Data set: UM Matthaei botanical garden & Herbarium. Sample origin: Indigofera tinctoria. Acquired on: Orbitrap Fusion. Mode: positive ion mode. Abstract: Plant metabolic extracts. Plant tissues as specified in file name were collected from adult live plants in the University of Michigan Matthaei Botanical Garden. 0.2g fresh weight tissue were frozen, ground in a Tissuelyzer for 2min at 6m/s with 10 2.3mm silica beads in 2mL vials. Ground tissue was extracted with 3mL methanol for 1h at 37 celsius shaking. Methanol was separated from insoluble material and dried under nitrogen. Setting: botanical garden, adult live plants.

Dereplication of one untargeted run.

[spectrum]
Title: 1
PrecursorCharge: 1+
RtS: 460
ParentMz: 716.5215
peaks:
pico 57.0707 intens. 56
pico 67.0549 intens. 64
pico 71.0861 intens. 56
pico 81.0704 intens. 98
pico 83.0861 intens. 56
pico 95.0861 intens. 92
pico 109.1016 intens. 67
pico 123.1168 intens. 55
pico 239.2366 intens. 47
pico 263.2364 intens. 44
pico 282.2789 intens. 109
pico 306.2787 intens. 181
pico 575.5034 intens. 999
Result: Level 3: PE 34:2 | C39H74NO8P | [M+H]+.

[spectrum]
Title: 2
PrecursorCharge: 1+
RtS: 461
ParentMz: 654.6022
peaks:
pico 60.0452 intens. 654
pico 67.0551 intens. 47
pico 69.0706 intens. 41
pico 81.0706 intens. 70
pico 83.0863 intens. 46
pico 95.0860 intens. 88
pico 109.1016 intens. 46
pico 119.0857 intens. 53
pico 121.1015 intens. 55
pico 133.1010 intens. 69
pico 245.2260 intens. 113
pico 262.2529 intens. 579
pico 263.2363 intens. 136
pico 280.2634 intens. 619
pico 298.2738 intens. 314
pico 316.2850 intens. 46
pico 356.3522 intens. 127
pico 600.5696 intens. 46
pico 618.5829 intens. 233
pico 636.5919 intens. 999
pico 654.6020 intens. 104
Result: Fragments: 636.5919 C40H78NO4+, 280.2634 C18H34NO+, 60.0452 C2H6NO+. Ion C40H80NO5+, likely [M+H]+ of C40H79NO5; structure open. Class: Sphingolipids. (p = 1.00)

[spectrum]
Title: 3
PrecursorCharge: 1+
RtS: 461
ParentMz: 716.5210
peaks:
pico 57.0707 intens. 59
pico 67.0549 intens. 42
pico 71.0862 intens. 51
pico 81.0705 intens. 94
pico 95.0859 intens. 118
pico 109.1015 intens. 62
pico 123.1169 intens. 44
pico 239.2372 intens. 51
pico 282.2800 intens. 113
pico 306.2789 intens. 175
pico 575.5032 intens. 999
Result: Level 3: PE 34:2 | C39H74NO8P | [M+H]+. Sum composition; the individual chains are not resolved.

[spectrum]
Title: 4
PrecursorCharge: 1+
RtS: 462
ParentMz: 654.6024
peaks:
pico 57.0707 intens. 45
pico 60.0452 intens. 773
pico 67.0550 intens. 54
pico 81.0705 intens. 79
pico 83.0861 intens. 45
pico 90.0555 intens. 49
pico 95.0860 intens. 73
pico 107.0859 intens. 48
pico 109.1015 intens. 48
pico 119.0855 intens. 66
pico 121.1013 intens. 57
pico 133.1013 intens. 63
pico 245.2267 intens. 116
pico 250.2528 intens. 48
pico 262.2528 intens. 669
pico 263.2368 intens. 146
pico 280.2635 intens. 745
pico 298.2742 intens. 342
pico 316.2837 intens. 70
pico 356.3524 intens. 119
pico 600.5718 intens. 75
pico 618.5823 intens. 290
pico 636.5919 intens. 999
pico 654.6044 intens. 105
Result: Ion C40H80NO5+, likely [M+H]+ of C40H79NO5; structure open. Class: Sphingolipids. (p = 1.00)

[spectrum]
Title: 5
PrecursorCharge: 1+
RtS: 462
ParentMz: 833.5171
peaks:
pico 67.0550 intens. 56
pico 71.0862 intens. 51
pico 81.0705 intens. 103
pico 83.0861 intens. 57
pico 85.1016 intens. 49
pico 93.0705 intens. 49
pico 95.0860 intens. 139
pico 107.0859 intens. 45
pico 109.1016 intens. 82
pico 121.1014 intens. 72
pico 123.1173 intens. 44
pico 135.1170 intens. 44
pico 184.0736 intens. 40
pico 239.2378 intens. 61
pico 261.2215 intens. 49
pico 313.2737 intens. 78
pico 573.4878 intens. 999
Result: Ion C43H78O13P+, likely [M+H]+ of C43H77O13P; structure open. Class: Glycerophospholipids. (p = 0.98)

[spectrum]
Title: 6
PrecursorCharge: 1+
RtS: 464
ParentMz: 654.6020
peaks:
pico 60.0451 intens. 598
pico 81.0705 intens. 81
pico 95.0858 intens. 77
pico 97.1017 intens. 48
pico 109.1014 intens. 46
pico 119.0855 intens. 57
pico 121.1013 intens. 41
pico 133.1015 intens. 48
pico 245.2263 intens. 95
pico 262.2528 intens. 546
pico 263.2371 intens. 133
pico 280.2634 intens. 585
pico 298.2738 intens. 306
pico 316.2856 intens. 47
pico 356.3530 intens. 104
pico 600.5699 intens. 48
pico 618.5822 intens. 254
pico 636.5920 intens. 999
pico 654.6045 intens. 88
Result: Ion C40H80NO5+, likely [M+H]+ of C40H79NO5; structure open. (p = 1.00)

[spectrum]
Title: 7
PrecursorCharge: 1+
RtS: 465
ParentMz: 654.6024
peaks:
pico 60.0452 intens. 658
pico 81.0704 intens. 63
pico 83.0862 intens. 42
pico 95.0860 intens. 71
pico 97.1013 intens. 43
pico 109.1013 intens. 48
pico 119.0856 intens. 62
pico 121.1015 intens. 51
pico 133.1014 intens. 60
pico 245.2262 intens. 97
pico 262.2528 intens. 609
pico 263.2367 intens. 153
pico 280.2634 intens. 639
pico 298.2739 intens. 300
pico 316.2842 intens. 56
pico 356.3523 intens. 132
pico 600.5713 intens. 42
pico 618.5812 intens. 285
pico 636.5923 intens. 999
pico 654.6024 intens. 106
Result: Assigned ions: 636.5923 C40H78NO4+, 618.5812 C40H76NO3+, 298.2739 C18H36NO2+, 280.2634 C18H34NO+, 262.2528 C18H32N+, 60.0452 C2H6NO+. Ion C40H80NO5+, likely [M+H]+ of C40H79NO5; structure open. Class: Sphingolipids. (p = 1.00)

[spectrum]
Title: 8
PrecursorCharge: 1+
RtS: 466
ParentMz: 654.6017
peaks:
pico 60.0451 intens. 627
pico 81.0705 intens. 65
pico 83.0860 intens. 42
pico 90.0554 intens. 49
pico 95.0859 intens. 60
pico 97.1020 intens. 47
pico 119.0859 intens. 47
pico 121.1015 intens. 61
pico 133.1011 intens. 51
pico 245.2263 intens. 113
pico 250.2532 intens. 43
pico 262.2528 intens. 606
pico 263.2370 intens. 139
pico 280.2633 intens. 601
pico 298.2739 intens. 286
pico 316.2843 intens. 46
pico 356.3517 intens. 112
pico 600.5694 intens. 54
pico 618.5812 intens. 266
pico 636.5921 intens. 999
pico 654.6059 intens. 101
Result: Main product ions: 636.5921 C40H78NO4+, 280.2633 C18H34NO+, 262.2528 C18H32N+, 60.0451 C2H6NO+. Ion C40H80NO5+, likely [M+H]+ of C40H79NO5; structure open. Class: Sphingolipids. (p = 1.00)

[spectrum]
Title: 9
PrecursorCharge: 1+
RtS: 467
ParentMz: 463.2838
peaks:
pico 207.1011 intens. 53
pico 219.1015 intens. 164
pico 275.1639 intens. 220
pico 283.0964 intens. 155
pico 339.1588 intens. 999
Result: Main product ions: 339.1588 C21H23O4+, 275.1639 C17H23O3+. Ion C30H39O4+, likely [M+H]+ of C30H38O4; structure open. (p = 0.87)

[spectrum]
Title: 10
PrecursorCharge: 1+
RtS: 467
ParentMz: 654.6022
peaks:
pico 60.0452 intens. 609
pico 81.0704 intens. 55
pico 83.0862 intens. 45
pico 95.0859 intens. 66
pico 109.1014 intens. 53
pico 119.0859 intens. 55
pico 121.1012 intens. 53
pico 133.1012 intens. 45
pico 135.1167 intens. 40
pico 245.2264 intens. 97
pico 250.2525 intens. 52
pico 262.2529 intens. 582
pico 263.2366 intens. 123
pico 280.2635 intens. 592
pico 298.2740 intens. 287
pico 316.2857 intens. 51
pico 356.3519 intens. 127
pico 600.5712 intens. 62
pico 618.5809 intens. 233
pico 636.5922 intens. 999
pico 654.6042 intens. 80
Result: Fragment formulas: 636.5922 C40H78NO4+, 280.2635 C18H34NO+, 262.2529 C18H32N+, 60.0452 C2H6NO+. Ion C40H80NO5+, likely [M+H]+ of C40H79NO5; structure open. Class: Sphingolipids. (p = 1.00)

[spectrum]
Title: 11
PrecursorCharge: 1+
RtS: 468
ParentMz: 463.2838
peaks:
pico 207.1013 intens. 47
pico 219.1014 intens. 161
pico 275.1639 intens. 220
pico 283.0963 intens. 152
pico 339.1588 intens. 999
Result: Assigned ions: 339.1588 C21H23O4+, 275.1639 C17H23O3+, 219.1014 C13H15O3+. Ion C30H39O4+, likely [M+H]+ of C30H38O4; structure open. (p = 0.87)

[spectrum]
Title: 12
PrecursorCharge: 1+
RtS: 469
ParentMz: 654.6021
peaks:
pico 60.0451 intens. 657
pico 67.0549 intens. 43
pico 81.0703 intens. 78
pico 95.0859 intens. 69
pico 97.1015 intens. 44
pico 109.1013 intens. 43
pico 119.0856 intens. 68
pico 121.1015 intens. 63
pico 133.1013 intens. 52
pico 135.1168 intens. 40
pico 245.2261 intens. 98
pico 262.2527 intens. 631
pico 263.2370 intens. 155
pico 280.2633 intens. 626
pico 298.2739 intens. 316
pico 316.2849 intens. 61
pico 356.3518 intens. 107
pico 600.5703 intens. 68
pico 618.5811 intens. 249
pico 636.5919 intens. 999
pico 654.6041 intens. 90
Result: Ion C40H80NO5+, likely [M+H]+ of C40H79NO5; structure open. Class: Sphingolipids. (p = 1.00)

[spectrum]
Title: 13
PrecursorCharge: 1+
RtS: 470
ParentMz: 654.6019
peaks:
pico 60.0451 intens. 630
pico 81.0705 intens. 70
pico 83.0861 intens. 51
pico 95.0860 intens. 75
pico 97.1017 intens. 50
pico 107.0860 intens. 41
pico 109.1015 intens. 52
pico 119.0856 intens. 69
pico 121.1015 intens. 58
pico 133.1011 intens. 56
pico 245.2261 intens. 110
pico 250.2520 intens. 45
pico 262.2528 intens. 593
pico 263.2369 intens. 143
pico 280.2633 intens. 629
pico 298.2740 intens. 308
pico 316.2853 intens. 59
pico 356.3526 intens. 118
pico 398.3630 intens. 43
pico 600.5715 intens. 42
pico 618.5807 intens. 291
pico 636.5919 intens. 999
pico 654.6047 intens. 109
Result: Ion C40H80NO5+, likely [M+H]+ of C40H79NO5; structure open. Class: Sphingolipids. (p = 1.00)

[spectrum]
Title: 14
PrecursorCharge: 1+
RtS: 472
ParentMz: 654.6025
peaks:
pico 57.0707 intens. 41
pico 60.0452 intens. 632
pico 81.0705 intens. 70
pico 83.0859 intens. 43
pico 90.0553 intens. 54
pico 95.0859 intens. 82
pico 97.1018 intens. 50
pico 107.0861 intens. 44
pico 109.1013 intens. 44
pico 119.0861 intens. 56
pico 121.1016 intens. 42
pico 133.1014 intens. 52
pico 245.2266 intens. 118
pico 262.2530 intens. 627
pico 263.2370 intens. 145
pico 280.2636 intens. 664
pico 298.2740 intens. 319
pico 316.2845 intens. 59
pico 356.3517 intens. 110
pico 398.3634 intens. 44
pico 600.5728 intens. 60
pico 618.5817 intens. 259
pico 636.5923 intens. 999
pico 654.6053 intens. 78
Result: Peaks explained: 636.5923 C40H78NO4+, 618.5817 C40H76NO3+, 298.2740 C18H36NO2+, 280.2636 C18H34NO+, 262.2530 C18H32N+, 60.0452 C2H6NO+. Ion C40H80NO5+, likely [M+H]+ of C40H79NO5; structure open. Class: Sphingolipids. (p = 1.00)

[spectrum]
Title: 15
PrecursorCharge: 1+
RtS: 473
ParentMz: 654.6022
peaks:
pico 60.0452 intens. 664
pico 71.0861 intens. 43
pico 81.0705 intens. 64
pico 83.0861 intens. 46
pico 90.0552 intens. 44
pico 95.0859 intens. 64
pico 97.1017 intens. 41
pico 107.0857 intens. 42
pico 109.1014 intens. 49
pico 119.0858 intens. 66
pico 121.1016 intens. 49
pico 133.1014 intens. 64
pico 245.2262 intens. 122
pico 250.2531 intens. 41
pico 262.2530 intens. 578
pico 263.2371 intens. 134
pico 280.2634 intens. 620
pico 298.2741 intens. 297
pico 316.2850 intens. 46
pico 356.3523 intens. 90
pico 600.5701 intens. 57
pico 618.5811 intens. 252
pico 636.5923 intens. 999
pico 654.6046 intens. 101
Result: Assigned ions: 636.5923 C40H78NO4+, 280.2634 C18H34NO+, 262.2530 C18H32N+, 60.0452 C2H6NO+. Ion C40H80NO5+, likely [M+H]+ of C40H79NO5; structure open. Class: Sphingolipids. (p = 1.00)

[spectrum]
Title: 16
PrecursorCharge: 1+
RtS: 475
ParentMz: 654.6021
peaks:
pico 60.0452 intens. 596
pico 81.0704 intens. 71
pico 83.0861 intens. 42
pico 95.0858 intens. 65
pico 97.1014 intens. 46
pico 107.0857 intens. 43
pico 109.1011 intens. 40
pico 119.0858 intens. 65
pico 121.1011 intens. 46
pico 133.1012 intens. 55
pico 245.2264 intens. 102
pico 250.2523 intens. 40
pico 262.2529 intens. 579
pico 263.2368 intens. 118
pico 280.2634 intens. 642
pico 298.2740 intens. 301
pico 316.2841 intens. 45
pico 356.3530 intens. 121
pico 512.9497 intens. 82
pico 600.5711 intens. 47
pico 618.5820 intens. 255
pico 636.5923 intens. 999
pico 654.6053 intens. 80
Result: Ion C40H80NO5+, likely [M+H]+ of C40H79NO5; structure open. Class: Sphingolipids. (p = 1.00)

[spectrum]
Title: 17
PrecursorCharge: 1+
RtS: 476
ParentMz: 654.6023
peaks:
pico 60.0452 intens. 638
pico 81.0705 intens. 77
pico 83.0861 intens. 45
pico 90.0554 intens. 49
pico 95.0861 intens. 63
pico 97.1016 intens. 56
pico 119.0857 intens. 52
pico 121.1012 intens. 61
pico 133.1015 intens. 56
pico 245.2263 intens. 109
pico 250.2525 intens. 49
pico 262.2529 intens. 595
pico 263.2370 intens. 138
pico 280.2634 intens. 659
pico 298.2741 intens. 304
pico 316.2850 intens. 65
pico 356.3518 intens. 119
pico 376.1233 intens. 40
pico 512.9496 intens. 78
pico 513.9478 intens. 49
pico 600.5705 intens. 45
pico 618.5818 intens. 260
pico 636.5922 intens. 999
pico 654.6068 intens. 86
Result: Ion C40H80NO5+, likely [M+H]+ of C40H79NO5; structure open. Class: Sphingolipids. (p = 1.00)

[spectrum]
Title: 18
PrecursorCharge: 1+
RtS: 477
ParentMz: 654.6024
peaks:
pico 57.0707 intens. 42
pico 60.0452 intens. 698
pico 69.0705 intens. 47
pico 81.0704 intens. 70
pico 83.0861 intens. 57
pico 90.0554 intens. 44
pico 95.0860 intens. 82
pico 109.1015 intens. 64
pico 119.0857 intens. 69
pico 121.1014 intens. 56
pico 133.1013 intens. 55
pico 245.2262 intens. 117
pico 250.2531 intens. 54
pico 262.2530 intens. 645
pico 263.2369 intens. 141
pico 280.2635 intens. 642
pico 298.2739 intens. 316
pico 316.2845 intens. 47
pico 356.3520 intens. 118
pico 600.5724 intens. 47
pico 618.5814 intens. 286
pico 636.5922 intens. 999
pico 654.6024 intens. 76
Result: Assigned ions: 636.5922 C40H78NO4+, 618.5814 C40H76NO3+, 298.2739 C18H36NO2+, 280.2635 C18H34NO+, 262.2530 C18H32N+, 60.0452 C2H6NO+. Ion C40H80NO5+, likely [M+H]+ of C40H79NO5; structure open. Class: Sphingolipids. (p = 1.00)
